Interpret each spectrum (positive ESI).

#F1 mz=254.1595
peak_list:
  75.9554: 5
  84.9596: 5
  87.0441: 100  # C4H7O2+ (loss of C6H17NO4)
  89.0597: 10  # C4H9O2+ (loss of C6H15NO4)
  103.0389: 21  # C4H7O3+ (loss of C6H17NO3)
  113.9635: 7
  115.9642: 7
  137.0642: 6
  163.0967: 24  # C7H15O4+ (loss of C3H9NO2)
  173.9466: 5
  174.9919: 7
  191.0905: 7  # C8H15O5+ (loss of C2H9NO)
  193.0018: 12
  194.9248: 7
  209.1018: 31  # C8H17O6+ (loss of C2H7N)
  212.8909: 11
  213.9693: 10
  219.1217: 6  # C10H19O5+ (loss of H2O + NH3)
What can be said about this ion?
C10H24NO6+; most likely C10H20O6 as [M+NH4]+. No structure assigned. Retention time: 0.4 min.

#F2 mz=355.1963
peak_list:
  73.0286: 100  # C3H5O2+
  80.9478: 10
  82.9449: 4
  87.1006: 2
  89.0597: 96  # C4H9O2+
  133.0858: 42  # C6H13O3+
  142.9387: 11
  164.9202: 20
  177.1119: 9  # C8H17O4+ (loss of C7H14O5)
  180.8944: 3
  239.1469: 2
  300.8354: 22
  318.8443: 29
  327.2005: 4  # C14H31O8+ (loss of CO)
Which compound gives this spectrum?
C15H31O9+; most likely C15H30O9 as [M+H]+. No structure assigned. Retention time: 0.3 min.
Possible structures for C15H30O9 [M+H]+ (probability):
O=COCCOCCOCCOCCOCCOCCOCCO (in silico) (0.22)
none of these (0.78)

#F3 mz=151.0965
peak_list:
  56.0500: 6
  57.0339: 2
  81.0339: 1
  86.0601: 4
  89.0598: 100  # C4H9O2+ (loss of C2H6O2)
  92.9002: 2
  95.0490: 2
  97.0079: 2
  99.0032: 8
  100.0243: 10
  104.0530: 2
  104.0705: 4
  105.0034: 4
  105.0698: 17
  106.0737: 3
  107.0490: 4
  107.0703: 3
  107.0857: 2
  118.0348: 2
  122.0193: 20
  123.0806: 2
  128.0191: 17
  128.9866: 12
  132.0038: 2
  132.0659: 6
  133.0317: 3
  146.0296: 4
  151.0962: 3  # C6H15O4+ (precursor)
Annotation?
C6H15O4+; most likely C6H14O4 as [M+H]+. No structure assigned. Retention time: 0.5 min.
Possible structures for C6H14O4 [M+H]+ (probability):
Triethylene glycol, OCCOCCOCCO (0.55)
none of these (0.45)

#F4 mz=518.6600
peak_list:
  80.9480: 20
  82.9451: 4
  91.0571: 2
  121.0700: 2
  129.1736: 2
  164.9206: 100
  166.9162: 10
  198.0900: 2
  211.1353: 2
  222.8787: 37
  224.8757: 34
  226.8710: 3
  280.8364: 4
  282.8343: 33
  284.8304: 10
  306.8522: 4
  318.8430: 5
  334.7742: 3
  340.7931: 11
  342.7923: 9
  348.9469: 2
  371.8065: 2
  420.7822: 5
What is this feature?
Not annotated. Retention time: 0.3 min.

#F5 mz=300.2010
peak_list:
  58.0220: 3
  87.0439: 5  # C4H7O2+
  89.0597: 100  # C4H9O2+
  89.9538: 3
  107.0704: 3
  118.0859: 3
  133.0858: 59  # C6H13O3+ (loss of C6H17NO4)
  177.1125: 18
  221.0324: 3
  221.7575: 4
  283.1741: 42  # C12H27O7+ (loss of NH3)
Which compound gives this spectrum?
C12H26O7, seen as [M+NH4]+; assigned to Hexaethylene glycol, OCCOCCOCCOCCOCCOCCO. Class: Organooxygen compounds. Retention time: 0.4 min.
Possible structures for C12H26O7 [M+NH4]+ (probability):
Hexaethylene glycol, OCCOCCOCCOCCOCCOCCO (0.94)
none of these (0.06)

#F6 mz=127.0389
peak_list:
  53.0390: 2
  55.0183: 1
  56.9652: 3
  69.0338: 2
  71.0494: 2
  81.0336: 34  # C5H5O+ (loss of CH2O2)
  82.0652: 3
  84.9597: 18
  99.0440: 2
  100.0243: 2
  102.9702: 6
  105.0033: 2
  108.0442: 1
  109.0284: 100  # C6H5O2+ (loss of H2O)
  110.0315: 4
  120.9807: 3
  127.0390: 23  # C6H7O3+ (precursor)
What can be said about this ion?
Ion formula C6H7O3+; adduct and structure open. Retention time: 0.3 min.

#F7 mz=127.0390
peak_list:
  53.0390: 2
  55.0184: 1
  56.9653: 3
  69.0338: 2
  71.0495: 2
  81.0337: 35  # C5H5O+ (loss of CH2O2)
  81.0700: 1
  82.0370: 1
  82.0653: 3
  84.9598: 27
  99.0441: 2
  102.9702: 8
  108.0443: 1
  109.0285: 100  # C6H5O2+ (loss of H2O)
  110.0236: 1
  110.0318: 4
  120.9808: 5
  127.0390: 23  # C6H7O3+ (precursor)
Identity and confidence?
Ion formula C6H7O3+; adduct and structure open. Retention time: 0.5 min.

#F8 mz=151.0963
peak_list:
  56.0500: 1
  74.9313: 4
  82.0137: 2
  86.0601: 1
  86.9926: 3
  89.0597: 100  # C4H9O2+ (loss of C2H6O2)
  90.0631: 2
  92.9002: 3
  100.0243: 15
  104.0705: 2
  105.0033: 7
  105.0698: 7
  106.0652: 1
  107.0701: 5  # C4H11O3+ (loss of C2H4O)
  107.0855: 1
  110.0086: 2
  118.0347: 5
  122.0194: 1
  123.0139: 2
  128.0193: 29
  129.0207: 3
  132.0657: 2
  133.0861: 2
  134.0598: 4
  146.0297: 6
  151.0964: 2  # C6H15O4+ (precursor)
Identity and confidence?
C6H15O4+; most likely C6H14O4 as [M+H]+. No structure assigned. Retention time: 0.3 min.
Possible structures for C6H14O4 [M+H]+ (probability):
Triethylene glycol, OCCOCCOCCO (0.55)
none of these (0.45)

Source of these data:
Source given for the study: environmental samples
Acquired on: Q Exactive
Preparation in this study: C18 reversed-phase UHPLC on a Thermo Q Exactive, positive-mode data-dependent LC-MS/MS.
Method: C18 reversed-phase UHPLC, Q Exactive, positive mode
Dataset: EMP 500 Metabolomics
